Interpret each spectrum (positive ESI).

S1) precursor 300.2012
89.059 = 69 (C4H9O2+ (piece *CCOCCO));
90.061 = 4;
103.039 = 4 (C4H7O3+);
107.071 = 5 (C4H11O3+ (piece *OCCOCCO));
131.071 = 4;
133.085 = 75 (C6H13O3+ (piece *CCOCCOCCO));
134.088 = 4;
177.110 = 36;
178.118 = 3;
195.122 = 11 (C8H19O5+ (piece *OCCOCCOCCOCCO));
221.139 = 4 (C10H21O5+ (piece *CCOCCOCCOCCOCCO));
239.147 = 10 (C10H23O6+ (piece *OCCOCCOCCOCCOCCO));
283.175 = 100 (C12H27O7+ (loss of NH3));
284.178 = 13
Interpretation: [M+NH4]+ of C12H26O7: Hexaethylene glycol, OCCOCCOCCOCCOCCOCCO. (p = 0.92). Retention 141 s.
Structure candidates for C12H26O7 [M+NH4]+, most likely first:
- Hexaethylene glycol, OCCOCCOCCOCCOCCOCCO: 0.92
- other: 0.08

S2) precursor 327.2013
87.043 = 8 (C4H7O2+);
89.059 = 100 (C4H9O2+);
90.061 = 5;
103.038 = 4 (C4H7O3+);
133.085 = 82 (C6H13O3+);
134.087 = 13;
177.113 = 34;
221.137 = 8 (C10H21O5+);
283.176 = 8 (C12H27O7+ (loss of C2H4O));
327.200 = 26 (C14H31O8+ precursor)
Interpretation: [M+H]+ of C14H30O8: heptaethylene glycol, OCCOCCOCCOCCOCCOCCOCCO, or an isomer much like it. (p = 0.96). Retention 143 s.
Structure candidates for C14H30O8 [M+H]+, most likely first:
- heptaethylene glycol, OCCOCCOCCOCCOCCOCCOCCO: 0.48
- other: 0.52

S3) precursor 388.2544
87.043 = 4 (C4H7O2+);
89.059 = 82 (C4H9O2+ (piece *CCOCCO));
107.069 = 5;
133.086 = 100 (C6H13O3+ (piece *CCOCCOCCO));
134.089 = 9;
177.112 = 49 (C8H17O4+ (piece *CCOCCOCCOCCO));
178.114 = 5;
221.138 = 13;
239.147 = 3;
283.177 = 5;
327.202 = 8 (C14H31O8+ (piece *OCCOCCOCCOCCOCCOCCOCCO));
371.229 = 100 (C16H35O9+ (loss of NH3));
372.231 = 21;
388.254 = 4 (C16H38NO9+ precursor)
Interpretation: [M+NH4]+ of C16H34O9: Octaethylene glycol, OCCOCCOCCOCCOCCOCCOCCOCCO. Likely class: Organooxygen compounds. (p = 0.91). Retention 147 s.
Structure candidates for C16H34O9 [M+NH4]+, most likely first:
- Octaethylene glycol, OCCOCCOCCOCCOCCOCCOCCOCCO: 0.91
- other: 0.09

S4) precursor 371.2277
87.043 = 4;
89.059 = 100 (C4H9O2+);
90.062 = 4;
107.069 = 4;
133.085 = 92 (C6H13O3+);
134.089 = 6;
177.112 = 33 (C8H17O4+);
178.115 = 4;
221.139 = 5 (C10H21O5+);
327.203 = 5 (C14H31O8+ (loss of C2H4O));
371.228 = 22 (C16H35O9+ precursor)
Interpretation: The ion is C16H35O9+. Likely class: Organooxygen compounds. (p = 0.99). Retention 148 s.

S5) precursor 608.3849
87.043 = 13 (C4H7O2+);
89.059 = 81 (C4H9O2+);
90.063 = 4;
103.038 = 19;
107.069 = 3;
131.069 = 7;
133.085 = 100 (C6H13O3+);
134.089 = 6;
147.064 = 3;
175.096 = 8;
177.112 = 55 (C8H17O4+);
178.113 = 5;
191.091 = 3;
221.138 = 17 (C10H21O5+);
265.163 = 9 (C12H25O6+);
283.174 = 5;
309.190 = 7 (C14H29O7+);
327.202 = 5;
353.217 = 5;
397.243 = 3;
503.304 = 3;
547.331 = 7;
591.359 = 92;
592.364 = 19;
593.361 = 4;
608.385 = 58 (C26H58NO14+ precursor)
Interpretation: [M+NH4]+ of C26H54O14. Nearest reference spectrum HO-PEG13-OH, O(CCOCCOCCOCCO)CCOCCOCCOCCOCCOCCOCCOCCOCCO; the fit is partial, so an isomer is as likely. Retention 160 s.

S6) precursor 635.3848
87.043 = 14;
89.059 = 100 (C4H9O2+);
90.062 = 3;
107.068 = 4;
131.069 = 9 (C6H11O3+);
133.085 = 98 (C6H13O3+);
134.089 = 4;
175.096 = 8 (C8H15O4+);
177.111 = 52 (C8H17O4+);
221.138 = 13 (C10H21O5+);
265.163 = 7 (C12H25O6+);
309.190 = 4;
327.199 = 3;
635.387 = 19 (C28H59O15+ precursor)
Interpretation: The ion is C28H59O15+. Likely class: Organooxygen compounds. (p = 1.00). Retention 160 s.

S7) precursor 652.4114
87.044 = 14 (C4H7O2+);
89.059 = 96 (C4H9O2+);
103.037 = 23;
131.069 = 9 (C6H11O3+);
133.085 = 100 (C6H13O3+);
134.090 = 8;
147.064 = 5;
175.096 = 8 (C8H15O4+);
177.111 = 69 (C8H17O4+);
178.113 = 5;
191.091 = 7;
219.123 = 4;
221.138 = 23 (C10H21O5+);
235.116 = 4;
239.147 = 4;
265.163 = 9;
283.175 = 6;
309.190 = 7;
327.201 = 7;
353.218 = 5 (C16H33O8+);
397.246 = 4;
591.357 = 6;
635.384 = 92;
636.387 = 18;
637.392 = 5;
649.364 = 4;
650.364 = 4;
652.411 = 86 (C28H62NO15+ precursor)
Interpretation: Formula C28H58O15, ion [M+NH4]+. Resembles HO-PEG14-OH (OCCOCCOCCOCCOCCOCCOCCOCCOCCOCCOCCOCCOCCOCCO) but not peak for peak; possibly an isomer. Retention 162 s.

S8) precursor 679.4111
87.043 = 15 (C4H7O2+);
89.059 = 84 (C4H9O2+);
90.063 = 4;
131.070 = 7 (C6H11O3+);
133.085 = 100 (C6H13O3+);
134.090 = 6;
175.096 = 8 (C8H15O4+);
177.111 = 50 (C8H17O4+);
178.116 = 5;
219.123 = 4 (C10H19O5+);
221.138 = 13 (C10H21O5+);
265.163 = 8 (C12H25O6+);
309.188 = 3;
327.201 = 3;
397.245 = 3;
635.389 = 3;
679.410 = 21 (C30H63O16+ precursor)
Interpretation: The ion is C30H63O16+. Likely class: Organooxygen compounds. (p = 0.98). Retention 162 s.

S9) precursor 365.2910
156.138 = 66 (C9H18NO+);
157.142 = 6;
183.149 = 100 (C10H19N2O+);
184.152 = 11
Interpretation: The ion is C20H37N4O2+. (p = 0.97). Retention 169 s.

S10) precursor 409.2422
89.059 = 6 (C4H9O2+);
125.096 = 7 (C8H13O+);
133.085 = 6 (C6H13O3+);
215.127 = 100 (C11H19O4+);
216.130 = 12;
259.155 = 8 (C13H23O5+);
303.182 = 9 (C15H27O6+);
304.183 = 3;
348.208 = 4;
391.233 = 11 (C19H35O8+ (loss of H2O));
392.234 = 3;
407.189 = 4
Interpretation: Ion C19H37O9+, likely [M+H]+ of C19H36O9; structure open. (p = 0.96). Retention 177 s.
Structure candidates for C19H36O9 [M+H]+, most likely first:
- O=C(O)CCCCCCCC(=O)OCCOCCOCCOCCOCCO (in silico): 0.20
- other: 0.80

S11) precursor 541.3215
87.044 = 6 (C4H7O2+);
89.059 = 27 (C4H9O2+);
125.096 = 8 (C8H13O+);
133.087 = 18;
146.093 = 4;
177.114 = 8;
197.117 = 4 (C11H17O3+);
215.127 = 100 (C11H19O4+);
216.134 = 8;
259.154 = 11 (C13H23O5+);
303.180 = 16 (C15H27O6+);
347.203 = 4;
391.228 = 4;
435.256 = 3;
479.297 = 3;
523.313 = 7 (C25H47O11+ (loss of H2O))
Interpretation: Ion C25H49O12+, likely [M+H]+ of C25H48O12; structure open. (p = 0.93). Retention 182 s.
Structure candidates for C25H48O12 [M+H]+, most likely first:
- O=C(O)CCCCCCCC(=O)OCCOCCOCCOCCOCCOCCOCCOCCO (in silico): 0.19
- other: 0.81

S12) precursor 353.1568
81.073 = 2;
91.053 = 2 (C7H7+);
93.069 = 3 (C7H9+);
95.052 = 2;
95.085 = 2 (C7H11+);
105.066 = 1;
107.086 = 2;
109.100 = 3 (C8H13+);
117.068 = 2;
129.069 = 2 (C10H9+);
133.098 = 3;
142.076 = 3 (C11H10+•);
151.111 = 15 (C10H15O+);
152.115 = 2;
157.103 = 1;
161.135 = 1;
175.112 = 12 (C12H15O+);
176.114 = 1;
185.025 = 2;
199.041 = 2;
211.132 = 3 (C12H19O3+);
233.110 = 3;
234.118 = 2;
235.133 = 22 (C14H19O3+);
293.137 = 29;
294.139 = 7;
327.175 = 1;
353.157 = 100 (C16H26NaO7+ precursor)
Interpretation: Ion C16H26NaO7+, likely [M+Na]+ of C16H26O7; structure open. (p = 0.96). Retention 197 s.

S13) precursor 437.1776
91.051 = 3;
105.068 = 2;
117.069 = 5 (C9H9+);
119.083 = 6;
129.069 = 3;
131.087 = 2;
133.064 = 4 (C9H9O+);
133.099 = 7;
142.077 = 5;
143.107 = 6 (C8H15O2+);
175.109 = 8 (C10H16NaO+);
176.118 = 3;
199.133 = 5 (C11H19O3+);
235.132 = 21 (C14H19O3+);
236.136 = 3;
237.147 = 2;
238.148 = 2;
295.148 = 6;
298.179 = 3;
317.134 = 12 (C16H22NaO5+);
318.140 = 4;
377.156 = 67 (C18H26NaO7+ (loss of C2H4O2));
378.161 = 14;
379.169 = 4;
437.176 = 100 (C20H30NaO9+ precursor)
Interpretation: Ion C20H30NaO9+, likely [M+Na]+ of C20H30O9; structure open. Likely class: Carboxylic acids and derivatives. (p = 0.97). Retention 197 s.
Structure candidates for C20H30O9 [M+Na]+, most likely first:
- C=C(CCOC(C)=O)CC1CC(OC(C)=O)C(OC(C)=O)C(CCOC(C)=O)O1: 0.11
- CC(=O)OC(C)CC(CC(CC1CC2CC(CC(=O)O2)O1)OC(C)=O)OC(C)=O (in silico): 0.09
- CC(=O)OC(C)CC(CC(CC1CC(OC(C)=O)C=CO1)OC(C)=O)OC(C)=O (in silico): 0.05
- C=CC(CC(COC(C)=O)OC(C)=O)OC(C=C)CC(COC(C)=O)OC(C)=O: 0.04
- other: 0.71

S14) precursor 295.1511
79.054 = 1 (C6H7+);
81.070 = 1;
83.085 = 1 (C6H11+);
95.085 = 2 (C7H11+);
109.100 = 1;
113.096 = 1;
114.102 = 1;
123.080 = 1;
135.116 = 3 (C10H15+);
143.092 = 1;
151.904 = 1;
153.127 = 9 (C10H17O+);
156.117 = 1;
175.109 = 4 (C10H16NaO+);
195.015 = 1;
213.154 = 1;
233.115 = 3;
235.130 = 23 (C12H20NaO3+ (loss of C2H4O2));
236.134 = 3;
237.149 = 1 (C14H21O3+ (loss of H3NaO2));
238.139 = 1;
259.912 = 1;
293.139 = 2;
295.151 = 100 (C14H24NaO5+ precursor)
Interpretation: Ion C14H24NaO5+, likely [M+Na]+ of C14H24O5; structure open. (p = 0.92). Retention 201 s.
Structure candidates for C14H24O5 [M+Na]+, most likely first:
- CC(=O)OC1CC(C(C)(C)O)C(OC(C)=O)CC1C: 0.32
- CC(=O)OCC(C)C1OCC(OC(C)=O)C(C)C1C: 0.05
- CCC1(C(C)C)OC(OC(C)=O)C(OC(C)=O)C1C: 0.05
- [(3R,4S)-2-acetyloxy-4,5,5-triethyloxolan-3-yl] acetate, CCC1C(OC(C)=O)C(OC(C)=O)OC1(CC)CC: 0.04
- other: 0.54

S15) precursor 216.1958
87.044 = 12 (C4H7O2+);
95.085 = 10 (C7H11+);
108.881 = 4;
113.095 = 8 (C7H13O+);
147.086 = 4;
153.982 = 4;
155.144 = 3;
156.142 = 5;
156.174 = 26 (C10H22N+ (loss of C2H4O2));
157.178 = 3;
173.986 = 4;
174.185 = 100 (C10H24NO+ (loss of C2H2O));
183.030 = 3;
191.039 = 3;
198.189 = 12;
216.196 = 97 (C12H26NO2+ precursor)
Interpretation: Ion C12H26NO2+, likely [M+H]+ of C12H25NO2; structure open. Likely class: Carboxylic acids and derivatives. (p = 0.95). Retention 208 s.
Structure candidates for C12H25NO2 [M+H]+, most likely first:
- CCCCCCCCN(CCO)C(C)=O (in silico): 0.20
- other: 0.80

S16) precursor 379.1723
93.074 = 6;
107.084 = 5 (C8H11+);
117.070 = 2 (C9H9+);
119.085 = 7 (C9H11+);
121.100 = 10 (C9H13+);
122.105 = 2;
133.101 = 4 (C10H13+);
135.115 = 7;
137.095 = 3 (C7H14NaO+);
144.092 = 3;
148.126 = 2;
158.053 = 2;
161.137 = 3;
177.126 = 28 (C12H17O+);
178.127 = 3;
237.147 = 26;
238.143 = 3;
240.166 = 3;
240.964 = 2;
241.178 = 2;
258.183 = 2;
259.129 = 7 (C14H20NaO3+);
260.132 = 3;
279.121 = 3;
319.151 = 48 (C16H24NaO5+ (loss of C2H4O2));
320.150 = 6;
321.165 = 13 (C16H26NaO5+ (loss of C2H2O2));
379.174 = 100
Interpretation: Ion C18H28NaO7+, likely [M+Na]+ of C18H28O7; structure open. Likely class: Carboxylic acids and derivatives. (p = 0.91). Retention 209 s.

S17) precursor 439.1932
89.059 = 1 (C4H9O2+);
95.048 = 2 (C6H7O+);
119.085 = 4 (C9H11+);
131.086 = 1 (C10H11+);
133.102 = 1;
135.116 = 1 (C10H15+);
143.104 = 1;
157.120 = 2;
159.117 = 2 (C12H15+);
177.125 = 6 (C10H18NaO+);
195.141 = 1;
199.108 = 1;
225.185 = 1 (C14H25O2+);
237.151 = 1;
259.131 = 2 (C14H20NaO3+);
261.148 = 1 (C16H21O3+);
297.174 = 1;
319.154 = 5 (C18H23O5+);
320.151 = 1;
379.172 = 26 (C18H28NaO7+ (loss of C2H4O2));
380.178 = 4;
381.182 = 2;
437.177 = 3;
437.235 = 5;
439.194 = 100 (C20H32NaO9+ precursor)
Interpretation: Ion C20H32NaO9+, likely [M+Na]+ of C20H32O9; structure open. Likely class: Carboxylic acids and derivatives. (p = 0.97). Retention 210 s.
Structure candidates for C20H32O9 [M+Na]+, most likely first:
- CCCCC(OC(C)=O)C(OC(C)=O)C(OC(C)=O)C(CCCC=O)OC(C)=O: 0.08
- CC(=O)OC(C)CC(CC(CC1CC(OC(C)=O)CCO1)OC(C)=O)OC(C)=O: 0.07
- other: 0.85

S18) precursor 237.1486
79.051 = 19;
81.068 = 20;
83.085 = 7 (C6H11+);
91.053 = 4;
93.070 = 26 (C7H9+);
95.087 = 9;
119.090 = 5;
121.102 = 8;
124.084 = 5;
131.085 = 9 (C10H11+);
133.070 = 6;
133.103 = 8;
135.070 = 5;
135.120 = 13;
145.995 = 10;
149.129 = 7;
159.117 = 39 (C12H15+ (loss of C2H6O3));
162.095 = 7;
177.096 = 7;
177.128 = 83 (C12H17O+ (loss of C2H4O2));
178.125 = 38;
179.105 = 5;
179.129 = 5;
179.147 = 5;
195.138 = 16 (C12H19O2+ (loss of C2H2O));
213.874 = 5;
224.951 = 10;
237.148 = 100 (C14H21O3+ precursor)
Interpretation: The ion is C14H21O3+. (p = 0.99). Retention 211 s.
Structure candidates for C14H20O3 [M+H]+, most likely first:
- CC(=O)OC12CCCC(=O)C1C1CCCCC12: 0.06
- COC(=O)C1C2CCCCC3(C)C1CC(=O)C23: 0.06
- COC(=O)C12C(=O)CC3CC1CCC2C3(C)C: 0.05
- other: 0.83

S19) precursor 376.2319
81.069 = 16 (C6H9+);
93.067 = 33;
94.072 = 12;
95.084 = 13;
105.068 = 14;
106.072 = 12;
107.088 = 11;
119.084 = 15;
121.101 = 100 (C9H13+);
125.096 = 23 (C8H13O+);
131.087 = 11;
133.099 = 10;
135.116 = 13 (C10H15+);
137.100 = 7;
139.109 = 7;
159.121 = 9;
161.130 = 82;
162.136 = 10;
179.143 = 95 (C12H19O+);
183.098 = 15;
195.134 = 13;
237.141 = 10;
239.164 = 75 (C14H23O3+);
240.171 = 15;
299.183 = 34;
300.182 = 11 (C15H26NO5+ (loss of C3H8O2));
301.163 = 21 (C15H25O6+ (loss of C3H9NO));
303.144 = 9 (C14H23O7+ (loss of C4H11N))
Interpretation: Ion C18H34NO7+, likely [M+NH4]+ of C18H30O7; structure open. (p = 0.95). Retention 214 s.

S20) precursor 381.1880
105.072 = 1;
109.101 = 2 (C8H13+);
121.100 = 8;
133.102 = 3 (C10H13+);
138.093 = 1;
145.097 = 1;
151.114 = 1;
177.130 = 1;
179.139 = 2;
195.092 = 1;
197.013 = 1;
199.121 = 1;
203.145 = 2;
237.151 = 2;
239.163 = 2;
259.137 = 1;
261.143 = 3;
263.140 = 1;
269.116 = 1;
319.154 = 4;
320.159 = 3 (C16H25NaO5+•);
321.167 = 31 (C16H26NaO5+ (loss of C2H4O2));
322.171 = 4;
323.146 = 11 (C15H24NaO6+ (loss of C3H6O));
339.123 = 2;
379.171 = 8;
379.237 = 1;
381.189 = 100 (C18H30NaO7+ precursor)
Interpretation: Ion C18H30NaO7+, likely [M+Na]+ of C18H30O7; structure open. (p = 0.93). Retention 216 s.
Structure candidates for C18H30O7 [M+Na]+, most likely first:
- 2-[6-(2,4-diacetyloxybutyl)-3-methyloxan-2-yl]ethyl acetate, CC(=O)OCCC(CC1CCC(C)C(CCOC(C)=O)O1)OC(C)=O: 0.18
- other: 0.82

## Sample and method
Species: Homo sapiens
Mass spectrometer: maXis
Extract: 90% ethanol
Material: feces (swab extract)
Dataset: AMG 500 09202016
Tags: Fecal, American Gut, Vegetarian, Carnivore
